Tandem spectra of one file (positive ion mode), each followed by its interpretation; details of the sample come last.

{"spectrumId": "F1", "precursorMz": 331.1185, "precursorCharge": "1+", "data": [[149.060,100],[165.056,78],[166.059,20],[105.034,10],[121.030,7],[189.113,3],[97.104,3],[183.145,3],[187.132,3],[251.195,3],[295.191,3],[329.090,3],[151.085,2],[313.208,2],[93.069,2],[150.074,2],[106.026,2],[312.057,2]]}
C18H19O6+; most likely C18H18O6 as [M+H]+. No structure assigned. It comes off at 4.7 min.
Peak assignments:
- 105.034: C7H5O+
- 149.060: C9H9O2+
- 165.056: C9H9O3+
Ranked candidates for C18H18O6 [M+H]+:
- O=C(OCCOCCOC(=O)c1ccc(O)cc1)c1ccccc1 (in silico), p=15%
- O=C(OCCOCCOC(=O)c1ccccc1O)c1ccccc1 (in silico), p=3%
- something else, p=82%

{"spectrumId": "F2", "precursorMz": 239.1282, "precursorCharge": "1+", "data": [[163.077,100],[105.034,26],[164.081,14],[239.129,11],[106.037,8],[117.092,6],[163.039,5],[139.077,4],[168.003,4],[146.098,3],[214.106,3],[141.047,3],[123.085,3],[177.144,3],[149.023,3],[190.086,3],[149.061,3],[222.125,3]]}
C13H19O4+; most likely C13H18O4 as [M+H]+. No structure assigned. Likely class: Benzene and substituted derivatives. It comes off at 4.7 min.
Peak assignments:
- 105.034: C7H5O+
- 117.092: C6H13O2+
- 139.077: C8H11O2+
- 163.077: C10H11O2+
- 239.129: precursor
Ranked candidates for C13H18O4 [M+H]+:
- 1-(2-hydroxypropoxy)propan-2-yl benzoate, CC(O)COCC(C)OC(=O)c1ccccc1, p=30%
- 3-(3-hydroxypropoxy)propyl benzoate, O=C(OCCCOCCCO)c1ccccc1, p=12%
- 2-(2-hydroxypropoxy)propyl benzoate, CC(O)COC(C)COC(=O)c1ccccc1, p=6%
- 1-(1-hydroxypropan-2-yloxy)propan-2-yl benzoate, CC(CO)OCC(C)OC(=O)c1ccccc1, p=6%
- 2-(1-hydroxypropan-2-yloxy)propyl benzoate, CC(CO)OC(C)COC(=O)c1ccccc1, p=3%
- something else, p=43%

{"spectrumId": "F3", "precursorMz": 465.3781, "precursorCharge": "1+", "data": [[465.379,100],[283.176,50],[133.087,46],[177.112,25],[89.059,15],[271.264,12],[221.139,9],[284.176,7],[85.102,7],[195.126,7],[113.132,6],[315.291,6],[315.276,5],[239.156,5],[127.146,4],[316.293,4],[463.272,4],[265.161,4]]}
C25H53O7+; most likely C25H52O7 as [M+H]+. No structure assigned. It comes off at 6.6 min.
Peak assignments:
- 85.102: C6H13+
- 113.132: C8H17+
- 271.264: C17H35O2+
- 283.176: C12H27O7+
- 315.291: C19H39O3+
- 465.379: precursor
Ranked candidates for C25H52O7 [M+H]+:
- CCCCCCCCCCCCCOCCOCCOCCOCCOCCOCCO, p=34%
- CC(C)CCCCCCCCCCOCCOCCOCCOCCOCCOCCO, p=13%
- something else, p=53%

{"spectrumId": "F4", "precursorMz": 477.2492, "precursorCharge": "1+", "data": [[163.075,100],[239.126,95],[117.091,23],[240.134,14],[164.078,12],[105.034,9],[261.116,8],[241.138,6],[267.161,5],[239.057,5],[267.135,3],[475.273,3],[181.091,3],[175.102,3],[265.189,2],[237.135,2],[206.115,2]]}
Ion formula C26H37O8+; adduct and structure open. Likely class: Benzene and substituted derivatives. It comes off at 4.1 min.
Peak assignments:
- 105.034: C7H5O+
- 117.091: C6H13O2+
- 163.075: C10H11O2+
- 239.057: C11H11O6+
- 239.126: C13H19O4+
- 267.161: C15H23O4+

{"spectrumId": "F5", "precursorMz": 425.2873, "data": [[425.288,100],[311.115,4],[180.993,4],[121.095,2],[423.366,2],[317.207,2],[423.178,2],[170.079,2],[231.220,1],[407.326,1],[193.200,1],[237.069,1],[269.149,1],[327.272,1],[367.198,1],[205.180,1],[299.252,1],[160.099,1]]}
Unassigned. It comes off at 7.4 min.

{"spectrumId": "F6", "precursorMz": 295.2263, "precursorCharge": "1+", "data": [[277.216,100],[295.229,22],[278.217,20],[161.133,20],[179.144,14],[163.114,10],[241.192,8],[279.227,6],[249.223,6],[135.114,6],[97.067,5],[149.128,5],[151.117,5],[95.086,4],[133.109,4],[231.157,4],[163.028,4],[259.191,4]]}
C18H31O3+; most likely C18H30O3 as [M+H]+. No structure assigned. It comes off at 6.1 min.
Peak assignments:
- 95.086: C7H11+
- 161.133: C12H17+
- 179.144: C12H19O+
- 249.223: C17H29O+
- 277.216: C18H29O2+
- 295.229: precursor

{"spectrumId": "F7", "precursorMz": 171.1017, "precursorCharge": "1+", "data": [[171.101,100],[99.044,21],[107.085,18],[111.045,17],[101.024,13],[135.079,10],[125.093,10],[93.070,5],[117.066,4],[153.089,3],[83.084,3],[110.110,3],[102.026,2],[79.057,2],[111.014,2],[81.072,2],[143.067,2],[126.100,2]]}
C9H15O3+; most likely C9H14O3 as [M+H]+. No structure assigned. It comes off at 4.0 min.
Peak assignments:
- 83.084: C6H11+
- 93.070: C7H9+
- 99.044: C5H7O2+
- 101.024: C4H5O3+
- 107.085: C8H11+
- 111.045: C6H7O2+
- 135.079: C9H11O+
- 171.101: precursor

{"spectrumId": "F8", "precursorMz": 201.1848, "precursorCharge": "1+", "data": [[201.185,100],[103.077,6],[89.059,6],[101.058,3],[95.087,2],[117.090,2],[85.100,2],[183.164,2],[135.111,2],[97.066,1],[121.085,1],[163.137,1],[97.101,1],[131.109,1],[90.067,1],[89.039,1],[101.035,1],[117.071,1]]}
Ion formula C12H25O2+; adduct and structure open. It comes off at 6.3 min.
Peak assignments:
- 85.100: C6H13+
- 95.087: C7H11+
- 97.066: C6H9O+
- 97.101: C7H13+
- 103.077: C5H11O2+
- 117.090: C6H13O2+
- 201.185: precursor
Ranked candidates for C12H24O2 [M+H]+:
- Ethyl decanoate, CCCCCCCCCC(=O)OCC, p=23%
- Dodecanoic acid, CCCCCCCCCCCC(=O)O, p=16%
- something else, p=61%

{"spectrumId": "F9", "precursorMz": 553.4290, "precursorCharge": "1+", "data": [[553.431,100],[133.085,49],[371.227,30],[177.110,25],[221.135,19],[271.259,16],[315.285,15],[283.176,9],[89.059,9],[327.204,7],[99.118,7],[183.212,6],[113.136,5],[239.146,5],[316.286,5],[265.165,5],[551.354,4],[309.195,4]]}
C29H61O9+; most likely C29H60O9 as [M+H]+. No structure assigned. Likely class: Organooxygen compounds. It comes off at 6.6 min.
Peak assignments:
- 89.059: C4H9O2+
- 99.118: C7H15+
- 133.085: C6H13O3+
- 177.110: C8H17O4+
- 183.212: C13H27+
- 239.146: C17H19O+
- 265.165: C12H25O6+
- 283.176: C12H27O7+
- 327.204: C14H31O8+
- 371.227: C16H35O9+
- 553.431: precursor
Ranked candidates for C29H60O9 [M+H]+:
- CCCCCCCCCCCCCOCCOCCOCCOCCOCCOCCOCCOCCO, p=36%
- CC(C)CCCCCCCCCCOCCOCCOCCOCCOCCOCCOCCOCCO, p=5%
- something else, p=59%

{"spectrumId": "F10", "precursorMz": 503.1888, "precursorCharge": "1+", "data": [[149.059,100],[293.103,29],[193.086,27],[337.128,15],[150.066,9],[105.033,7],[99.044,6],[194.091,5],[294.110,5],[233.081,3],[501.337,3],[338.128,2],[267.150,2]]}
C26H31O10+; most likely C26H30O10 as [M+H]+. No structure assigned. Likely class: Benzene and substituted derivatives. It comes off at 5.6 min.
Peak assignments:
- 99.044: C5H7O2+
- 105.033: C7H5O+
- 149.059: C9H9O2+
- 193.086: C11H13O3+
- 293.103: C15H17O6+
- 337.128: C17H21O7+
Ranked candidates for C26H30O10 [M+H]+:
- O=C(CCC(=O)OCCOCCOC(=O)c1ccccc1)OCCOCCOC(=O)c1ccccc1 (in silico), p=22%
- something else, p=78%

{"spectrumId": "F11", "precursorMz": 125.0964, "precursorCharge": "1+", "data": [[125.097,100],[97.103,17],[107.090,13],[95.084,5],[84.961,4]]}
Ion formula C8H13O+; adduct and structure open. It comes off at 2.7 min.
Peak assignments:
- 95.084: C7H11+
- 97.103: C7H13+
- 125.097: precursor

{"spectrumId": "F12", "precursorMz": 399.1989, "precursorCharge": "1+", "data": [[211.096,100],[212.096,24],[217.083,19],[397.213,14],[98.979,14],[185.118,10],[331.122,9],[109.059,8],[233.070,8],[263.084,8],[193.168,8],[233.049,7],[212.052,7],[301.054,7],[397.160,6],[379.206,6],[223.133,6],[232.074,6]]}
Ion formula C18H32NaO8+; adduct and structure open. This ion alone may not settle the call. It comes off at 3.1 min.
Peak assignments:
- 185.118: C10H17O3+

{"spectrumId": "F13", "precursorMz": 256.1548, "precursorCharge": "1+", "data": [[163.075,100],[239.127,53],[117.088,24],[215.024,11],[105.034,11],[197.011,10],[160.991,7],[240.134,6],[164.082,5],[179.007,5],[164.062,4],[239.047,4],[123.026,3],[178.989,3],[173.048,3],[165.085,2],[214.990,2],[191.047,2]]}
C13H22NO4+; most likely C13H18O4 as [M+NH4]+. No structure assigned. Likely class: Benzene and substituted derivatives. It comes off at 4.1 min.
Peak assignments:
- 105.034: C7H5O+
- 163.075: C10H11O2+
- 239.127: C13H19O4+
Ranked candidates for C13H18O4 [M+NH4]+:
- 1-(2-hydroxypropoxy)propan-2-yl benzoate, CC(O)COCC(C)OC(=O)c1ccccc1, p=28%
- 1-(1-hydroxypropan-2-yloxy)propan-2-yl benzoate, CC(CO)OCC(C)OC(=O)c1ccccc1, p=9%
- 2-(2-hydroxypropoxy)propyl benzoate, CC(O)COC(C)COC(=O)c1ccccc1, p=7%
- 2-(1-hydroxypropan-2-yloxy)propyl benzoate, CC(CO)OC(C)COC(=O)c1ccccc1, p=3%
- something else, p=53%

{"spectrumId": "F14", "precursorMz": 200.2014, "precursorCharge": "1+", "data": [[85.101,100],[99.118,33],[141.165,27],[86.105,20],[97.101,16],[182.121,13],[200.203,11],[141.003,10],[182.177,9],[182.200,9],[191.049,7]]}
Ion formula C12H26NO+; adduct and structure open. It comes off at 5.5 min.
Peak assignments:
- 85.101: C6H13+
- 97.101: C7H13+
- 99.118: C7H15+
- 141.165: C10H21+
- 200.203: precursor

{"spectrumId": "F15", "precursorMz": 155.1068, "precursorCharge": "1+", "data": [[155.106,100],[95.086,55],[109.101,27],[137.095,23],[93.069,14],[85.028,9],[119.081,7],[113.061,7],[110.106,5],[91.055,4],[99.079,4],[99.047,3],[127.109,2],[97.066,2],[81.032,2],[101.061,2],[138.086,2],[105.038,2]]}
C9H15O2+; most likely C9H14O2 as [M+H]+. No structure assigned. It comes off at 3.5 min.
Peak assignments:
- 85.028: C4H5O2+
- 91.055: C7H7+
- 93.069: C7H9+
- 95.086: C7H11+
- 99.079: C6H11O+
- 109.101: C8H13+
- 113.061: C6H9O2+
- 137.095: C9H13O+
- 155.106: precursor
Ranked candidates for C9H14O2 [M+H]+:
- 5-pent-1-enyloxolan-2-one, CCCC=CC1CCC(=O)O1, p=14%
- 5-(3-methylbut-1-enyl)oxolan-2-one, CC(C)C=CC1CCC(=O)O1, p=4%
- something else, p=82%

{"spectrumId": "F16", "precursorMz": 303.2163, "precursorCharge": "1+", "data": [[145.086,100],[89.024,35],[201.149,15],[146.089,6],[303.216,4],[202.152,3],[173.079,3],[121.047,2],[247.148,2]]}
C16H31O5+; most likely C16H30O5 as [M+H]+. No structure assigned. Likely class: Fatty Acyls. It comes off at 6.8 min.
Peak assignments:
- 89.024: C3H5O3+
- 145.086: C7H13O3+
- 201.149: C11H21O3+
- 303.216: precursor
Ranked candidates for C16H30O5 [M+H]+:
- dibutyl 2-butoxybutanedioate, CCCCOC(=O)CC(OCCCC)C(=O)OCCCC, p=50%
- bis(2-methylpropyl) 2-(2-methylpropoxy)butanedioate, CC(C)COC(=O)CC(OCC(C)C)C(=O)OCC(C)C, p=15%
- something else, p=35%

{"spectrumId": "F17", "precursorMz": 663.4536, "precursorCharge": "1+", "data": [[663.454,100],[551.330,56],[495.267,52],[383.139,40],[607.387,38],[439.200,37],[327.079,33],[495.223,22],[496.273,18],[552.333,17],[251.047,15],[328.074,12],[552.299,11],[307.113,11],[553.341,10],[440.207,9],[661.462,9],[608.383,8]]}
Formula C42H63O4P, ion [M+H]+. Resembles Tris(2,4-di-tert-butylphenyl)phosphate (CC(C)(C)c1ccc(OP(=O)(Oc2ccc(C(C)(C)C)cc2C(C)(C)C)Oc2ccc(C(C)(C)C)cc2C(C)(C)C)c(C(C)(C)C)c1) but not peak for peak; possibly an isomer. (Organic acids and derivatives / Organic phosphoric acids and derivatives). It comes off at 8.7 min.
Peak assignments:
- 383.139: C22H24O4P+
- 439.200: C26H32O4P+
- 495.267: C30H40O4P+
- 551.330: C34H48O4P+
- 607.387: C38H56O4P+
- 663.454: precursor

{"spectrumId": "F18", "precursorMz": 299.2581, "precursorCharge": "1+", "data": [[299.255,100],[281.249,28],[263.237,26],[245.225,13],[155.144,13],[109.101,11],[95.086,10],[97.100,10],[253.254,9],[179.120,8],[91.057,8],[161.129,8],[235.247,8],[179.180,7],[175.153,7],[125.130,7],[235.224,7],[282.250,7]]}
Ion formula C18H35O3+; adduct and structure open. It comes off at 6.7 min.
Peak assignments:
- 95.086: C7H11+
- 97.100: C7H13+
- 109.101: C8H13+
- 155.144: C10H19O+
- 179.180: C13H23+
- 245.225: C18H29+
- 253.254: C17H33O+
- 263.237: C18H31O+
- 281.249: C18H33O2+
- 299.255: precursor

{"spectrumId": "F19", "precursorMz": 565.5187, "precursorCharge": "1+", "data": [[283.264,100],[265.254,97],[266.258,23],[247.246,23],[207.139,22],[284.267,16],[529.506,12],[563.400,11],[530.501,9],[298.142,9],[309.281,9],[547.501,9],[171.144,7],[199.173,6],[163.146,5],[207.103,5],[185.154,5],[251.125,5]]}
Ion formula C36H69O4+; adduct and structure open. Likely class: Fatty Acyls. It comes off at 7.7 min.
Peak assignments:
- 163.146: C12H19+
- 185.154: C11H21O2+
- 207.139: C13H19O2+
- 265.254: C18H33O+
- 283.264: C18H35O2+
- 309.281: C20H37O2+

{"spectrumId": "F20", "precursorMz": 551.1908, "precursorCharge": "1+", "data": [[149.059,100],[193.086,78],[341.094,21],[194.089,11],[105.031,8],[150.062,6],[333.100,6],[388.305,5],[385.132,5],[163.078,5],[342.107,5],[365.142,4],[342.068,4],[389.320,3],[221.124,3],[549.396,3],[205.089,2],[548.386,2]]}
C30H31O10+; most likely C30H30O10 as [M+H]+. No structure assigned. Likely class: Benzene and substituted derivatives. It comes off at 6.1 min.
Peak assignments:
- 149.059: C9H9O2+
- 193.086: C11H13O3+
- 333.100: C17H17O7+
- 385.132: C21H21O7+
Ranked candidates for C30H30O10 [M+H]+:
- O=C(OCCOCCOC(=O)c1ccccc1C(=O)OCCOCCOC(=O)c1ccccc1)c1ccccc1 (in silico), p=22%
- something else, p=78%

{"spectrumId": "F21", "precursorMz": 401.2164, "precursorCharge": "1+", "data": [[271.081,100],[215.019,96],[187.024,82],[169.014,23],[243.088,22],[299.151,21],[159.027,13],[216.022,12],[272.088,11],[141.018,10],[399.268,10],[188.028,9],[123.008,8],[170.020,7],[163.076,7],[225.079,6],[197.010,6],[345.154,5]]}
C20H33O8+; most likely C20H32O8 as [M+H]+. No structure assigned. Likely class: Carboxylic acids and derivatives. It comes off at 6.3 min.
Peak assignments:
- 141.018: C6H5O4+
- 159.027: C6H7O5+
- 163.076: C10H11O2+
- 169.014: C7H5O5+
- 187.024: C7H7O6+
- 197.010: C8H5O6+
- 215.019: C8H7O7+
- 243.088: C11H15O6+
- 271.081: C12H15O7+
- 299.151: C15H23O6+
- 345.154: C16H25O8+

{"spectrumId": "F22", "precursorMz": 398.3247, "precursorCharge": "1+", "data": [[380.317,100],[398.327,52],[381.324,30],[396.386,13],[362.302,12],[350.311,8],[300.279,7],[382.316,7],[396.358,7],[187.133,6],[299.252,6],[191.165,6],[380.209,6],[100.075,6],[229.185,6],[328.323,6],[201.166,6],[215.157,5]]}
Best ion formula, uncertain: C23H44NO4+. It comes off at 7.6 min.
Peak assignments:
- 100.075: C5H10NO+
- 187.133: C10H19O3+
- 191.165: C10H23O3+
- 201.166: C15H21+
- 328.323: C20H42NO2+
- 362.302: C23H40NO2+
- 380.317: C23H42NO3+
- 398.327: precursor

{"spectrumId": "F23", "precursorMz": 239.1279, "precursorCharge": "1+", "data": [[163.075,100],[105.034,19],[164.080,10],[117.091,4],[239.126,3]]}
C13H19O4+; most likely C13H18O4 as [M+H]+. No structure assigned. Likely class: Benzene and substituted derivatives. It comes off at 4.1 min.
Peak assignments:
- 105.034: C7H5O+
- 163.075: C10H11O2+
- 239.126: precursor
Ranked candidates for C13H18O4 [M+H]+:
- 1-(2-hydroxypropoxy)propan-2-yl benzoate, CC(O)COCC(C)OC(=O)c1ccccc1, p=30%
- 3-(3-hydroxypropoxy)propyl benzoate, O=C(OCCCOCCCO)c1ccccc1, p=12%
- 2-(2-hydroxypropoxy)propyl benzoate, CC(O)COC(C)COC(=O)c1ccccc1, p=6%
- 1-(1-hydroxypropan-2-yloxy)propan-2-yl benzoate, CC(CO)OCC(C)OC(=O)c1ccccc1, p=6%
- 2-(1-hydroxypropan-2-yloxy)propyl benzoate, CC(CO)OC(C)COC(=O)c1ccccc1, p=3%
- something else, p=43%

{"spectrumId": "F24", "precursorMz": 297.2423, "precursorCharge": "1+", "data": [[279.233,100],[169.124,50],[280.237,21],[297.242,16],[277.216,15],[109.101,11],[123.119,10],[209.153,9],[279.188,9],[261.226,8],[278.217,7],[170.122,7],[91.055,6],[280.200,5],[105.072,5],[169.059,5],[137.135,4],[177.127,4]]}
Ion formula C18H33O3+; adduct and structure open. It comes off at 6.3 min.
Peak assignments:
- 91.055: C7H7+
- 109.101: C8H13+
- 169.124: C10H17O2+
- 209.153: C13H21O2+
- 279.233: C18H31O2+
- 297.242: precursor

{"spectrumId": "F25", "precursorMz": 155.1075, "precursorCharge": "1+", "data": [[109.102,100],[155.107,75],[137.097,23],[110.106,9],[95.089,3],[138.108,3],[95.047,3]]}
C9H15O2+; most likely C9H14O2 as [M+H]+. No structure assigned. It comes off at 4.3 min.
Peak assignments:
- 109.102: C8H13+
- 137.097: C9H13O+
- 155.107: precursor
Ranked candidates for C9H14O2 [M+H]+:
- 2-nonen-4-olide, CCCCCC1C=CC(=O)O1, p=43%
- 2-butan-2-yl-2,3-dihydropyran-6-one, CCC(C)C1CC=CC(=O)O1, p=5%
- 2-butyl-3-methyl-2H-furan-5-one, CCCCC1OC(=O)C=C1C, p=3%
- something else, p=49%

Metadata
Species: Homo sapiens
Instrument: maXis
Preparation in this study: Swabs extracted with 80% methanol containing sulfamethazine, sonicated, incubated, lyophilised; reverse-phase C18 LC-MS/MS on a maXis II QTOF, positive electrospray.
Run details: method: reverse phase C18, positive ESI, maXis II; extract: 80% methanol; treatment: decomposition of donor body outdoors; clinical group: deceased; material: skin swab
Title: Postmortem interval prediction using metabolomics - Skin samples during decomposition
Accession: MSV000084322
